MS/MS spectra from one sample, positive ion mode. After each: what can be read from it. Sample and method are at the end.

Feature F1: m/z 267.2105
(69.069, 38) [C5H9+ (loss of C15H18)],(81.069, 111) [C6H9+ (loss of C14H18)],(105.070, 152) [C8H9+ (loss of C12H18)],(109.102, 111) [C8H13+ (loss of C12H14)],(119.085, 146) [C9H11+ (loss of C11H16)],(123.117, 106) [C9H15+ (loss of C11H12)],(131.086, 92),(143.085, 206),(145.101, 214),(155.086, 158) [C12H11+ (loss of C8H16)],(157.101, 287),(159.117, 115),(169.102, 552),(171.117, 245),(179.086, 143),(181.101, 152) [C14H13+ (loss of C6H14)],(183.117, 683),(185.132, 194),(194.108, 165),(197.133, 187),(207.117, 192),(209.132, 297) [C16H17+ (loss of C4H10)],(211.148, 337),(213.128, 114),(222.140, 121),(225.163, 101) [C17H21+ (loss of C3H6)],(265.195, 518),(267.211, 1000) [C20H27+ precursor]
Annotation: Ion formula C20H27+; adduct and structure open. Estimated probability 1.00. RT 633 s.

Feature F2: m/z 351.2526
(81.070, 358) [C6H9+],(93.070, 445) [C7H9+],(95.085, 1000) [C7H11+],(105.070, 409) [C8H9+],(107.085, 556) [C8H11+],(109.101, 742) [C8H13+],(119.085, 603) [C9H11+],(121.101, 260),(127.112, 757),(133.102, 345),(135.080, 640) [C9H11O+],(145.101, 443),(149.096, 317) [C10H13O+],(151.149, 246) [C11H19+],(157.101, 390),(159.117, 302),(161.096, 505) [C11H13O+ (loss of C10H22O3)],(171.117, 229),(173.133, 209),(175.111, 351) [C12H15O+ (loss of C9H20O3)],(179.143, 529) [C12H19O+ (loss of C9H16O3)],(187.148, 235),(211.170, 208),(215.143, 202),(283.206, 355) [C20H27O+ (loss of CH8O3)],(301.216, 522) [C20H29O2+ (loss of CH6O2)],(319.228, 367),(351.253, 335) [C21H35O4+ precursor]
Annotation: Ion formula C21H35O4+; adduct and structure open. Estimated probability 1.00. RT 633 s.

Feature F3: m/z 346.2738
(69.069, 32) [C5H9+],(81.070, 91) [C6H9+],(105.070, 159) [C8H9+],(109.101, 330) [C8H13+],(119.085, 188) [C9H11+],(121.101, 90),(127.112, 62),(131.085, 111),(143.086, 134),(145.101, 449),(147.117, 91),(157.101, 296),(159.117, 313),(161.133, 49),(171.117, 148),(173.133, 75),(175.150, 37),(185.132, 138),(187.148, 316),(199.148, 103),(213.165, 110),(269.227, 138),(285.220, 77) [C20H29O+ (loss of C2H7NO)],(328.265, 65),(346.274, 1000) [C22H36NO2+ precursor]
Annotation: Ion formula C22H36NO2+; adduct and structure open. Estimated probability 1.00. RT 634 s.

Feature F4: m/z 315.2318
(93.069, 57) [C7H9+],(105.070, 86) [C8H9+],(109.101, 90) [C8H13+],(119.085, 97) [C9H11+ (loss of C12H20O2)],(127.111, 83),(131.086, 71),(143.086, 195),(145.101, 204),(147.080, 65) [C10H11O+ (loss of C11H20O)],(157.102, 158),(159.080, 145) [C11H11O+ (loss of C10H20O)],(161.096, 54) [C11H13O+ (loss of C10H18O)],(169.101, 85),(171.117, 57),(173.096, 129) [C12H13O+ (loss of C9H18O)],(175.112, 202) [C12H15O+ (loss of C9H16O)],(183.117, 73),(187.112, 98) [C13H15O+ (loss of C8H16O)],(189.127, 54) [C13H17O+ (loss of C8H14O)],(197.133, 76),(199.112, 71) [C14H15O+ (loss of C7H16O)],(201.127, 90) [C14H17O+ (loss of C7H14O)],(213.128, 65),(229.160, 150),(283.205, 81) [C20H27O+ (loss of CH4O)],(285.221, 86) [C20H29O+ (loss of CH2O)],(299.201, 177) [C20H27O2+ (loss of CH4)],(315.232, 1000) [C21H31O2+ precursor]
Annotation: Ion formula C21H31O2+; adduct and structure open. Estimated probability 0.99. RT 634 s.

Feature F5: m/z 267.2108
(81.070, 113) [C6H9+ (loss of C14H18)],(105.070, 143) [C8H9+ (loss of C12H18)],(109.101, 77) [C8H13+ (loss of C12H14)],(119.085, 137) [C9H11+ (loss of C11H16)],(123.116, 152) [C9H15+ (loss of C11H12)],(131.085, 99),(143.085, 149),(145.101, 166),(155.085, 186) [C12H11+ (loss of C8H16)],(157.101, 277),(159.117, 97),(169.101, 637),(171.117, 223),(173.096, 96),(181.101, 120) [C14H13+ (loss of C6H14)],(183.117, 597),(185.133, 140),(193.102, 85),(196.124, 148) [C15H16+•],(197.133, 205),(199.111, 73),(207.116, 115),(209.132, 252) [C16H17+ (loss of C4H10)],(211.148, 337),(213.127, 120),(223.148, 94) [C17H19+ (loss of C3H8)],(265.196, 362),(267.211, 1000) [C20H27+ precursor]
Annotation: Ion formula C20H27+; adduct and structure open. Estimated probability 1.00. RT 635 s.

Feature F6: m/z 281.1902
(71.049, 75) [C4H7O+],(81.069, 121) [C6H9+],(105.069, 123) [C8H9+ (loss of C12H16O)],(109.101, 548) [C8H13+ (loss of C12H12O)],(119.085, 94) [C9H11+ (loss of C11H14O)],(127.112, 379),(131.085, 125),(143.085, 706),(145.101, 218),(153.070, 100) [C12H9+ (loss of C8H16O)],(155.086, 391) [C12H11+ (loss of C8H14O)],(157.101, 946),(165.069, 170) [C13H9+ (loss of C7H16O)],(167.085, 353) [C13H11+ (loss of C7H14O)],(169.101, 820),(179.086, 223) [C14H11+ (loss of C6H14O)],(183.116, 628),(195.117, 547) [C15H15+ (loss of C5H10O)],(197.132, 591),(199.110, 111) [C14H15O+ (loss of C6H10)],(207.117, 102) [C16H15+ (loss of C4H10O)],(209.132, 369) [C16H17+ (loss of C4H8O)],(223.147, 186) [C17H19+ (loss of C3H6O)],(225.163, 146) [C17H21+ (loss of C3H4O)],(281.190, 1000) [C20H25O+ precursor]
Annotation: Ion formula C20H25O+; adduct and structure open. Estimated probability 1.00. RT 637 s.

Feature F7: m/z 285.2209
(81.069, 151) [C6H9+],(91.054, 145) [C7H7+ (loss of C13H22O)],(93.069, 110) [C7H9+ (loss of C13H20O)],(95.085, 106) [C7H11+ (loss of C13H18O)],(105.070, 360) [C8H9+ (loss of C12H20O)],(107.085, 146) [C8H11+ (loss of C12H18O)],(109.101, 216) [C8H13+ (loss of C12H16O)],(117.069, 124) [C9H9+ (loss of C11H20O)],(119.085, 241) [C9H11+ (loss of C11H18O)],(123.117, 119) [C9H15+ (loss of C11H14O)],(127.111, 213),(129.070, 124) [C10H9+ (loss of C10H20O)],(131.085, 181),(143.085, 312),(145.101, 1000),(147.080, 308) [C10H11O+ (loss of C10H18)],(157.101, 537),(159.117, 354),(169.101, 262),(171.117, 204),(183.117, 234),(185.132, 130),(197.132, 170),(199.148, 330),(211.148, 148),(267.211, 252) [C20H27+ (loss of H2O)],(283.206, 648),(285.221, 881) [C20H29O+ precursor]
Annotation: Ion formula C20H29O+; adduct and structure open. Estimated probability 1.00. RT 637 s.

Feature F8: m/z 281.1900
(67.053, 88),(81.069, 232) [C6H9+],(105.070, 140) [C8H9+ (loss of C12H16O)],(109.101, 823) [C8H13+ (loss of C12H12O)],(127.111, 382),(131.085, 128),(143.085, 824),(145.101, 311),(153.069, 120) [C12H9+ (loss of C8H16O)],(157.101, 958),(165.069, 138) [C13H9+ (loss of C7H16O)],(169.101, 708),(171.116, 126),(179.085, 256) [C14H11+ (loss of C6H14O)],(183.116, 583),(195.117, 530) [C15H15+ (loss of C5H10O)],(197.132, 622),(207.117, 157) [C16H15+ (loss of C4H10O)],(209.132, 479) [C16H17+ (loss of C4H8O)],(211.148, 92),(223.149, 177),(225.163, 203) [C17H21+ (loss of C3H4O)],(281.190, 1000) [C20H25O+ precursor]
Annotation: Ion formula C20H25O+; adduct and structure open. Estimated probability 1.00. RT 639 s.

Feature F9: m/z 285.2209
(81.070, 117) [C6H9+],(91.054, 89) [C7H7+ (loss of C13H22O)],(93.070, 82) [C7H9+ (loss of C13H20O)],(105.070, 309) [C8H9+ (loss of C12H20O)],(107.085, 108) [C8H11+ (loss of C12H18O)],(109.101, 162) [C8H13+ (loss of C12H16O)],(117.070, 101) [C9H9+ (loss of C11H20O)],(119.085, 170) [C9H11+ (loss of C11H18O)],(127.112, 183),(131.085, 144),(133.101, 88),(143.085, 266),(145.101, 1000),(147.116, 87),(157.101, 473),(159.117, 298),(169.101, 217),(171.117, 165),(173.132, 81),(183.117, 190),(185.133, 105),(187.148, 86),(197.133, 141),(199.148, 367),(211.148, 127),(267.211, 216) [C20H27+ (loss of H2O)],(283.206, 438),(285.221, 856) [C20H29O+ precursor]
Annotation: Ion formula C20H29O+; adduct and structure open. Estimated probability 1.00. RT 640 s.

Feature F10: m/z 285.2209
(81.069, 104) [C6H9+],(91.054, 89) [C7H7+ (loss of C13H22O)],(93.069, 85) [C7H9+ (loss of C13H20O)],(95.085, 75) [C7H11+ (loss of C13H18O)],(105.069, 296) [C8H9+ (loss of C12H20O)],(107.085, 112) [C8H11+ (loss of C12H18O)],(109.101, 127) [C8H13+ (loss of C12H16O)],(117.069, 96) [C9H9+ (loss of C11H20O)],(119.085, 175) [C9H11+ (loss of C11H18O)],(127.111, 207),(131.085, 138),(143.085, 272),(145.101, 1000),(147.116, 80),(157.101, 477),(159.116, 298),(169.101, 226),(171.116, 171),(173.132, 76),(183.117, 182),(185.132, 97),(187.148, 91),(197.132, 139),(199.148, 363),(211.148, 156),(267.210, 212) [C20H27+ (loss of H2O)],(283.205, 417),(285.221, 904) [C20H29O+ precursor]
Annotation: Ion formula C20H29O+; adduct and structure open. Estimated probability 1.00. RT 642 s.

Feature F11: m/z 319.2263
(81.069, 167) [C6H9+],(95.049, 146) [C6H7O+],(105.069, 253) [C8H9+],(107.085, 203) [C8H11+],(109.101, 261) [C8H13+],(119.085, 207) [C9H11+],(121.101, 128),(125.095, 111) [C8H13O+ (loss of C12H18O2)],(127.111, 226),(131.085, 125),(133.101, 158),(135.080, 312) [C9H11O+ (loss of C11H20O2)],(143.084, 179),(145.101, 531),(149.096, 113) [C10H13O+ (loss of C10H18O2)],(157.101, 377),(159.117, 248),(161.096, 108) [C11H13O+ (loss of C9H18O2)],(169.101, 122),(171.117, 150),(183.117, 174),(197.132, 142),(199.148, 163),(283.206, 272) [C20H27O+ (loss of 2 H2O)],(285.221, 243),(301.216, 294) [C20H29O2+ (loss of H2O)],(303.231, 194),(319.226, 1000) [C20H31O3+ precursor]
Annotation: Ion formula C20H31O3+; adduct and structure open. Estimated probability 1.00. RT 642 s.

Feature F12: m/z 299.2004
(81.069, 146) [C6H9+],(95.085, 107) [C7H11+],(105.070, 242) [C8H9+ (loss of C12H18O2)],(109.101, 346) [C8H13+ (loss of C12H14O2)],(119.085, 215) [C9H11+ (loss of C11H16O2)],(121.101, 108),(127.111, 631),(129.069, 108) [C10H9+ (loss of C10H18O2)],(131.085, 310),(143.085, 276),(145.101, 418),(155.085, 139) [C12H11+ (loss of C8H16O2)],(157.101, 416),(159.081, 218) [C11H11O+ (loss of C9H16O)],(161.096, 281) [C11H13O+ (loss of C9H14O)],(169.101, 164),(171.116, 176),(173.132, 276),(175.111, 235) [C12H15O+ (loss of C8H12O)],(183.116, 162),(185.132, 165),(197.133, 233),(199.112, 111) [C14H15O+ (loss of C6H12O)],(213.127, 138) [C15H17O+ (loss of C5H10O)],(215.143, 186) [C15H19O+ (loss of C5H8O)],(241.195, 112) [C18H25+ (loss of C2H2O2)],(283.206, 521),(299.200, 1000) [C20H27O2+ precursor]
Annotation: Ion formula C20H27O2+; adduct and structure open. Estimated probability 0.99. RT 642 s.

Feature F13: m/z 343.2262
(81.069, 168) [C6H9+],(93.069, 140) [C7H9+],(105.070, 178) [C8H9+],(109.101, 454) [C8H13+],(127.111, 234),(133.101, 121),(143.085, 629),(145.100, 272),(147.116, 92),(157.101, 396),(159.116, 189),(169.101, 211),(171.117, 127),(183.117, 286),(187.147, 106),(197.133, 130),(209.132, 132) [C16H17+ (loss of C6H14O3)],(222.141, 89),(265.195, 232) [C20H25+ (loss of C2H6O3)],(269.227, 86) [C20H29+ (loss of C2H2O3)],(283.205, 1000) [C20H27O+ (loss of C2H4O2)],(341.208, 209),(343.225, 438) [C22H31O3+ precursor]
Annotation: Ion formula C22H31O3+; adduct and structure open. Estimated probability 1.00. RT 642 s.

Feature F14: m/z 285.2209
(81.069, 104) [C6H9+],(91.054, 82) [C7H7+ (loss of C13H22O)],(95.085, 85) [C7H11+ (loss of C13H18O)],(105.070, 289) [C8H9+ (loss of C12H20O)],(107.085, 101) [C8H11+ (loss of C12H18O)],(109.101, 118) [C8H13+ (loss of C12H16O)],(117.070, 86) [C9H9+ (loss of C11H20O)],(119.085, 170) [C9H11+ (loss of C11H18O)],(127.111, 216),(131.085, 148),(133.101, 79),(143.085, 278),(145.101, 1000),(147.116, 85),(157.101, 443),(159.117, 297),(169.101, 229),(171.117, 157),(173.132, 82),(183.117, 184),(185.132, 111),(187.148, 82),(197.132, 136),(199.148, 334),(211.148, 153),(267.210, 191) [C20H27+ (loss of H2O)],(283.205, 420),(285.221, 791) [C20H29O+ precursor]
Annotation: Ion formula C20H29O+; adduct and structure open. Estimated probability 1.00. RT 643 s.

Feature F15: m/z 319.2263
(81.069, 197) [C6H9+],(93.070, 157) [C7H9+],(95.049, 140) [C6H7O+],(105.069, 258) [C8H9+],(107.085, 224) [C8H11+],(109.101, 357) [C8H13+],(119.085, 221) [C9H11+],(121.101, 139),(125.096, 144) [C8H13O+ (loss of C12H18O2)],(127.111, 271),(131.085, 166),(133.101, 198),(135.080, 343) [C9H11O+ (loss of C11H20O2)],(143.085, 227),(145.101, 637),(157.101, 481),(159.117, 302),(169.101, 160),(171.116, 175),(183.117, 248),(197.132, 167),(199.148, 183),(283.205, 374) [C20H27O+ (loss of 2 H2O)],(285.221, 244),(301.216, 323) [C20H29O2+ (loss of H2O)],(303.232, 177),(317.211, 124),(319.226, 1000) [C20H31O3+ precursor]
Annotation: Ion formula C20H31O3+; adduct and structure open. Estimated probability 1.00. RT 643 s.

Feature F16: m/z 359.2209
(81.070, 186) [C6H9+],(93.069, 333) [C7H9+],(105.069, 184) [C8H9+],(107.085, 145) [C8H11+],(109.101, 1000) [C8H13+],(119.085, 130) [C9H11+],(121.101, 305),(127.111, 173),(131.086, 98),(133.101, 113),(139.111, 115) [C9H15O+],(143.085, 102),(145.101, 192),(157.101, 127),(159.081, 381) [C11H11O+],(161.096, 231) [C11H13O+ (loss of C11H18O3)],(173.096, 253) [C12H13O+ (loss of C10H18O3)],(175.111, 114) [C12H15O+ (loss of C10H16O3)],(199.112, 101) [C14H15O+ (loss of C8H16O3)],(213.127, 96) [C15H17O+ (loss of C7H14O3)],(263.180, 147) [C20H23+ (loss of C2H8O4)],(281.190, 420) [C20H25O+ (loss of C2H6O3)],(283.205, 290) [C20H27O+ (loss of C2H4O3)],(299.200, 743) [C20H27O2+ (loss of C2H4O2)],(301.216, 275) [C20H29O2+ (loss of C2H2O2)],(339.194, 141),(357.202, 121),(359.221, 227) [C22H31O4+ precursor]
Annotation: Ion formula C22H31O4+; adduct and structure open. Estimated probability 1.00. RT 643 s.

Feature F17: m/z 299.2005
(81.069, 145) [C6H9+],(95.085, 100) [C7H11+],(105.070, 217) [C8H9+ (loss of C12H18O2)],(109.101, 338) [C8H13+ (loss of C12H14O2)],(119.085, 166) [C9H11+ (loss of C11H16O2)],(127.112, 706),(131.085, 288),(133.101, 190),(143.085, 284),(145.101, 390),(155.085, 114) [C12H11+ (loss of C8H16O2)],(157.101, 395),(159.080, 247) [C11H11O+ (loss of C9H16O)],(161.096, 247) [C11H13O+ (loss of C9H14O)],(169.101, 154),(171.116, 171),(173.132, 236),(175.112, 213) [C12H15O+ (loss of C8H12O)],(183.117, 155),(185.132, 182),(187.147, 100),(197.133, 230),(199.148, 104),(213.128, 170) [C15H17O+ (loss of C5H10O)],(215.143, 188) [C15H19O+ (loss of C5H8O)],(241.195, 131) [C18H25+ (loss of C2H2O2)],(283.206, 497),(299.201, 1000) [C20H27O2+ precursor]
Annotation: Ion formula C20H27O2+; adduct and structure open. Estimated probability 0.99. RT 643 s.

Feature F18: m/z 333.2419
(81.069, 140) [C6H9+],(91.054, 144) [C7H7+],(105.069, 233) [C8H9+],(109.101, 379) [C8H13+],(119.085, 224) [C9H11+],(121.101, 122),(127.112, 1000),(129.069, 89) [C10H9+],(133.101, 246),(143.085, 137),(145.101, 356),(147.116, 107),(157.101, 242),(159.117, 367),(169.101, 162),(171.117, 138),(173.132, 151),(175.112, 131) [C12H15O+ (loss of C9H18O2)],(185.132, 133),(187.148, 117),(197.132, 174),(199.148, 106),(211.148, 205),(215.143, 106) [C15H19O+ (loss of C6H14O2)],(283.205, 193) [C20H27O+ (loss of CH6O2)],(301.216, 694) [C20H29O2+ (loss of CH4O)],(315.230, 124) [C21H31O2+ (loss of H2O)],(333.242, 522) [C21H33O3+ precursor]
Annotation: Ion formula C21H33O3+; adduct and structure open. Estimated probability 1.00. RT 644 s.

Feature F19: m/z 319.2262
(81.069, 258) [C6H9+],(93.070, 203) [C7H9+],(95.085, 182) [C7H11+],(105.070, 342) [C8H9+],(107.085, 257) [C8H11+],(109.101, 369) [C8H13+],(119.086, 259) [C9H11+],(125.096, 160) [C8H13O+ (loss of C12H18O2)],(127.111, 195),(131.085, 189),(133.101, 210),(135.080, 393) [C9H11O+ (loss of C11H20O2)],(143.085, 264),(145.101, 734),(147.117, 136),(157.101, 497),(159.117, 354),(161.096, 137) [C11H13O+ (loss of C9H18O2)],(169.101, 195),(171.117, 202),(183.117, 276),(197.132, 172),(199.148, 170),(283.206, 356) [C20H27O+ (loss of 2 H2O)],(285.222, 193),(301.216, 297) [C20H29O2+ (loss of H2O)],(303.232, 154),(319.227, 1000) [C20H31O3+ precursor]
Annotation: Ion formula C20H31O3+; adduct and structure open. Estimated probability 1.00. RT 644 s.

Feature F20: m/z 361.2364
(81.069, 160) [C6H9+],(93.070, 268) [C7H9+],(95.085, 89) [C7H11+],(105.070, 163) [C8H9+],(109.101, 1000) [C8H13+],(119.085, 124) [C9H11+],(121.101, 260),(127.111, 203),(133.101, 127),(143.086, 102),(145.101, 212),(157.101, 183),(159.080, 347) [C11H11O+],(161.096, 197) [C11H13O+],(171.117, 101),(173.096, 211) [C12H13O+ (loss of C10H20O3)],(175.111, 114) [C12H15O+ (loss of C10H18O3)],(185.133, 123),(197.133, 84),(199.113, 107),(263.180, 103),(281.190, 348) [C20H25O+ (loss of C2H8O3)],(283.205, 363) [C20H27O+ (loss of C2H6O3)],(299.201, 516) [C20H27O2+ (loss of C2H6O2)],(301.216, 284) [C20H29O2+ (loss of C2H4O2)],(341.208, 80),(359.221, 142),(361.237, 132) [C22H33O4+ precursor]
Annotation: Ion formula C22H33O4+; adduct and structure open. Estimated probability 1.00. RT 644 s.

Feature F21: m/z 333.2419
(81.069, 153) [C6H9+],(95.085, 152) [C7H11+],(105.070, 256) [C8H9+],(109.101, 381) [C8H13+],(119.085, 193) [C9H11+],(123.080, 263) [C8H11O+],(127.111, 776),(133.101, 270),(143.085, 219),(145.101, 285),(149.097, 114) [C10H13O+ (loss of C11H20O2)],(155.085, 81) [C12H11+ (loss of C9H22O3)],(157.101, 292),(159.116, 291),(169.102, 145),(173.133, 166),(175.112, 168) [C12H15O+ (loss of C9H18O2)],(183.117, 94),(185.133, 120),(187.148, 119),(197.133, 205),(199.113, 70),(211.148, 223),(215.143, 104) [C15H19O+ (loss of C6H14O2)],(283.206, 290) [C20H27O+ (loss of CH6O2)],(301.216, 1000) [C20H29O2+ (loss of CH4O)],(315.232, 164) [C21H31O2+ (loss of H2O)],(333.243, 653) [C21H33O3+ precursor]
Annotation: Ion formula C21H33O3+; adduct and structure open. Estimated probability 1.00. RT 645 s.

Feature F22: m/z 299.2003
(93.069, 95) [C7H9+],(105.070, 182) [C8H9+ (loss of C12H18O2)],(109.101, 267) [C8H13+ (loss of C12H14O2)],(119.085, 130) [C9H11+ (loss of C11H16O2)],(127.111, 543),(129.070, 99) [C10H9+ (loss of C10H18O2)],(131.085, 211),(143.085, 211),(145.101, 335),(155.085, 95) [C12H11+ (loss of C8H16O2)],(157.101, 364),(159.080, 229) [C11H11O+ (loss of C9H16O)],(161.096, 183) [C11H13O+ (loss of C9H14O)],(169.101, 121),(171.117, 131),(173.132, 204),(175.112, 153) [C12H15O+ (loss of C8H12O)],(183.117, 122),(185.132, 138),(197.132, 198),(199.149, 100),(209.133, 83),(213.127, 108) [C15H17O+ (loss of C5H10O)],(215.143, 122) [C15H19O+ (loss of C5H8O)],(241.195, 108) [C18H25+ (loss of C2H2O2)],(265.195, 82),(283.206, 397),(299.201, 1000) [C20H27O2+ precursor]
Annotation: Ion formula C20H27O2+; adduct and structure open. Estimated probability 0.99. RT 645 s.

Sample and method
Organism: Dictyota pinnatifida
Instrument: impact II
Preparation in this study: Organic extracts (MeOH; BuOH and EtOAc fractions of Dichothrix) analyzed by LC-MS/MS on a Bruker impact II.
Dataset: Sea Urchin Feeding studies
